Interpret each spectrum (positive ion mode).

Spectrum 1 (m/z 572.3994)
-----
m_z=59.0489; abundance=38.2; ann=C3H7O+
m_z=69.0569; abundance=2.2
m_z=103.0748; abundance=14.4; ann=C5H11O2+
m_z=117.0906; abundance=11.4; ann=C6H13O2+
m_z=131.0700; abundance=100.0; ann=C6H11O3+
m_z=197.9699; abundance=2.2
m_z=331.2028; abundance=2.3
m_z=373.8278; abundance=2.1
m_z=381.3805; abundance=2.1
m_z=391.6790; abundance=2.2
m_z=395.8004; abundance=2.1
m_z=462.1112; abundance=3.1
m_z=478.5196; abundance=2.3
m_z=569.8345; abundance=2.3
-----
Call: Likely formula C27H54O11 ([M+NH4]+, ion C27H58NO11+). Estimated probability 0.97. Observed at 14.3 min.
Chance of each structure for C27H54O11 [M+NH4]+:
  10% CC(O)COC(C)COC(C)COC(C)COC(C)COC(C)COC(C)COC(C)COC(C)C(=O)O (in silico)
  8% CC(O)COC(C)COC(C)COC(C)C(=O)OC(C)COC(C)COC(C)COC(C)COC(C)CO
  7% CC(O)COC(C)COC(C)COC(C)COC(C)COC(C)COC(C)COC(C)COCCC(=O)O
  75% none of these

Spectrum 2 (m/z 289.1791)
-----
m_z=85.0279; abundance=29.4; ann=C4H5O2+
m_z=125.0589; abundance=12.6; ann=C7H9O2+ (loss of C11H16O)
m_z=133.1007; abundance=33.1; ann=C10H13+ (loss of C8H12O3)
m_z=145.1007; abundance=11.5; ann=C11H13+ (loss of C7H12O3)
m_z=151.0749; abundance=96.9; ann=C9H11O2+ (loss of C9H14O)
m_z=165.0905; abundance=18.3; ann=C10H13O2+ (loss of C8H12O)
m_z=171.1161; abundance=10.9; ann=C13H15+ (loss of C5H10O3)
m_z=177.0904; abundance=13.5; ann=C11H13O2+ (loss of C7H12O)
m_z=187.1474; abundance=24.7; ann=C14H19+ (loss of C4H6O3)
m_z=191.1060; abundance=20.4; ann=C12H15O2+ (loss of C6H10O)
m_z=213.1268; abundance=19.3; ann=C15H17O+ (loss of C3H8O2)
m_z=229.1220; abundance=10.0; ann=C15H17O2+ (loss of C3H8O)
m_z=271.1685; abundance=100.0; ann=C18H23O2+ (loss of H2O)
m_z=289.1810; abundance=11.2; ann=C18H25O3+ (precursor)
-----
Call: Composition C18H25O3+; not identified further. Estimated probability 1.00. Observed at 13.4 min.

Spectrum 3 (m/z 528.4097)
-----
m_z=69.0696; abundance=5.7; ann=C5H9+
m_z=83.0852; abundance=6.9; ann=C6H11+
m_z=87.0437; abundance=3.3
m_z=89.0594; abundance=93.8; ann=C4H9O2+
m_z=97.1009; abundance=10.1; ann=C7H13+
m_z=107.0700; abundance=7.5; ann=C4H11O3+
m_z=109.1010; abundance=2.6
m_z=111.1166; abundance=15.5; ann=C8H15+
m_z=133.0857; abundance=100.0; ann=C6H13O3+
m_z=151.0961; abundance=2.9
m_z=177.1119; abundance=15.0; ann=C8H17O4+
m_z=239.1491; abundance=3.6
m_z=283.1743; abundance=4.6; ann=C12H27O7+
m_z=327.2014; abundance=8.1; ann=C14H31O8+
-----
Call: Likely formula C26H54O9 ([M+NH4]+, ion C26H58NO9+). Estimated probability 0.99. Observed at 14.5 min.
Chance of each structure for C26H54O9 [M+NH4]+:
  15% CCCCCCCCCCC(O)COCCOCCOCCOCCOCCOCCOCCO
  5% OCCCCCCCCCCCCOCCOCCOCCOCCOCCOCCOCCO (in silico)
  3% CCCCCCCCCCCC(O)OCCOCCOCCOCCOCCOCCOCCO (in silico)
  77% none of these

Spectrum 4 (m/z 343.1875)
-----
m_z=55.0540; abundance=17.6; ann=C4H7+
m_z=57.0696; abundance=46.1; ann=C4H9+
m_z=83.0852; abundance=33.3; ann=C6H11+
m_z=89.0588; abundance=8.8; ann=C4H9O2+
m_z=98.9837; abundance=100.0; ann=H4O4P+
m_z=101.0959; abundance=26.5; ann=C6H13O+
m_z=103.0475; abundance=4.9
m_z=116.9931; abundance=8.1
m_z=124.9994; abundance=33.7; ann=C2H6O4P+
m_z=143.0100; abundance=78.7; ann=C2H8O5P+
m_z=187.0347; abundance=9.5
m_z=199.0712; abundance=12.7
m_z=243.0973; abundance=14.8
m_z=297.1950; abundance=29.9
-----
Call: Likely formula C14H31O7P ([M+H]+, ion C14H32O7P+). Class: Organic phosphoric acids and derivatives. Estimated probability 0.97. Observed at 13.2 min.
Chance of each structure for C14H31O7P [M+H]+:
  30% bis(2-butoxyethyl) 2-hydroxyethyl phosphate, CCCCOCCOP(=O)(OCCO)OCCOCCCC
  11% CCCCOCCOCCOP(=O)(O)OCCOCCCC (in silico)
  59% none of these

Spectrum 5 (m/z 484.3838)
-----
m_z=69.0696; abundance=7.2; ann=C5H9+
m_z=83.0850; abundance=7.8; ann=C6H11+
m_z=89.0593; abundance=100.0; ann=C4H9O2+
m_z=97.1008; abundance=12.9; ann=C7H13+
m_z=107.0700; abundance=7.7; ann=C4H11O3+
m_z=109.1004; abundance=2.9
m_z=111.1163; abundance=20.1; ann=C8H15+
m_z=130.0854; abundance=2.4
m_z=133.0855; abundance=93.4; ann=C6H13O3+
m_z=151.0959; abundance=3.6
m_z=177.1118; abundance=18.2; ann=C8H17O4+
m_z=195.1223; abundance=6.3; ann=C8H19O5+
m_z=239.1492; abundance=7.2; ann=C10H23O6+
m_z=283.1746; abundance=27.8; ann=C12H27O7+
-----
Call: Likely formula C24H50O8 ([M+NH4]+, ion C24H54NO8+). Estimated probability 0.97. Observed at 14.4 min.
Chance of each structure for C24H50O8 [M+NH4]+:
  26% OCCCCCCCCCCCCOCCOCCOCCOCCOCCOCCO
  6% CCCCCCCCCCC(O)COCCOCCOCCOCCOCCOCCO
  68% none of these

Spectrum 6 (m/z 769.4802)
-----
m_z=86.0961; abundance=100.0; ann=C5H12N+
m_z=159.1125; abundance=29.1; ann=C7H15N2O2+
m_z=185.1644; abundance=41.7; ann=C10H21N2O+
m_z=187.1073; abundance=64.6; ann=C8H15N2O3+
m_z=201.1230; abundance=23.7; ann=C9H17N2O3+
m_z=213.1591; abundance=37.8; ann=C11H21N2O2+
m_z=226.1183; abundance=23.0; ann=C10H16N3O3+
m_z=227.1747; abundance=21.0; ann=C12H23N2O2+
m_z=240.1336; abundance=49.0; ann=C11H18N3O3+
m_z=244.1285; abundance=21.2; ann=C10H18N3O4+
m_z=255.1693; abundance=25.2; ann=C13H23N2O3+
m_z=282.1809; abundance=54.3; ann=C14H24N3O3+
m_z=300.1908; abundance=49.6; ann=C14H26N3O4+
m_z=339.2028; abundance=31.8
-----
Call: Likely formula C36H64N8O10 ([M+H]+, ion C36H65N8O10+). Class: Carboxylic acids and derivatives. Estimated probability 0.94. Observed at 13.3 min.

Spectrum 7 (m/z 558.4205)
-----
m_z=57.0334; abundance=4.6; ann=C3H5O+
m_z=59.0488; abundance=100.0; ann=C3H7O+
m_z=99.0801; abundance=4.4; ann=C6H11O+
m_z=101.0958; abundance=4.5; ann=C6H13O+
m_z=115.0751; abundance=10.5; ann=C6H11O2+
m_z=117.0907; abundance=61.5; ann=C6H13O2+
m_z=138.1661; abundance=2.3
m_z=175.1327; abundance=6.1; ann=C9H19O3+
m_z=193.9919; abundance=2.7
m_z=223.1570; abundance=2.0
m_z=233.1741; abundance=2.3
-----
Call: PPG (9), CC(O)COC(C)COC(C)COC(C)COC(C)COC(C)COC(C)COC(C)COC(C)CO; C27H56O10, [M+NH4]+. No standard was run. Class: Organooxygen compounds. Estimated probability 0.96. Observed at 14.4 min.
Chance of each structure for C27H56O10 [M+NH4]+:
  96% PPG (9), CC(O)COC(C)COC(C)COC(C)COC(C)COC(C)COC(C)COC(C)COC(C)CO
  4% none of these

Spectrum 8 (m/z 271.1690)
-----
m_z=85.0281; abundance=22.8; ann=C4H5O2+ (loss of C14H18)
m_z=125.0592; abundance=9.6; ann=C7H9O2+ (loss of C11H14)
m_z=133.1010; abundance=13.2; ann=C10H13+ (loss of C8H10O2)
m_z=145.1006; abundance=8.2; ann=C11H13+ (loss of C7H10O2)
m_z=151.0752; abundance=59.0; ann=C9H11O2+ (loss of C9H12)
m_z=161.0599; abundance=8.7; ann=C10H9O2+ (loss of C8H14)
m_z=171.1164; abundance=11.4; ann=C13H15+ (loss of C5H8O2)
m_z=177.0912; abundance=7.4; ann=C11H13O2+ (loss of C7H10)
m_z=187.1122; abundance=10.8; ann=C13H15O+ (loss of C5H8O)
m_z=187.1486; abundance=12.7; ann=C14H19+ (loss of C4H4O2)
m_z=213.1268; abundance=9.7; ann=C15H17O+ (loss of C3H6O)
m_z=215.1062; abundance=35.7; ann=C14H15O2+ (loss of C4H8)
m_z=229.1225; abundance=16.6; ann=C15H17O2+ (loss of C3H6)
m_z=271.1698; abundance=100.0; ann=C18H23O2+ (precursor)
-----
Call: Composition C18H23O2+; not identified further. Estimated probability 0.97. Observed at 14.1 min.

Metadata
Source given for the study: environmental samples
Acquired on: Q Exactive
Preparation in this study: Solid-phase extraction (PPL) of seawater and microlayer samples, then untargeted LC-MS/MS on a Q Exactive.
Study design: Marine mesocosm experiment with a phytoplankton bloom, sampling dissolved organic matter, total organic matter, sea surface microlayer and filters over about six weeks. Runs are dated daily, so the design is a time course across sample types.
Extract: solid-phase extraction (PPL)
Material: sea surface microlayer
Setting: seaspray mesocosm
Study: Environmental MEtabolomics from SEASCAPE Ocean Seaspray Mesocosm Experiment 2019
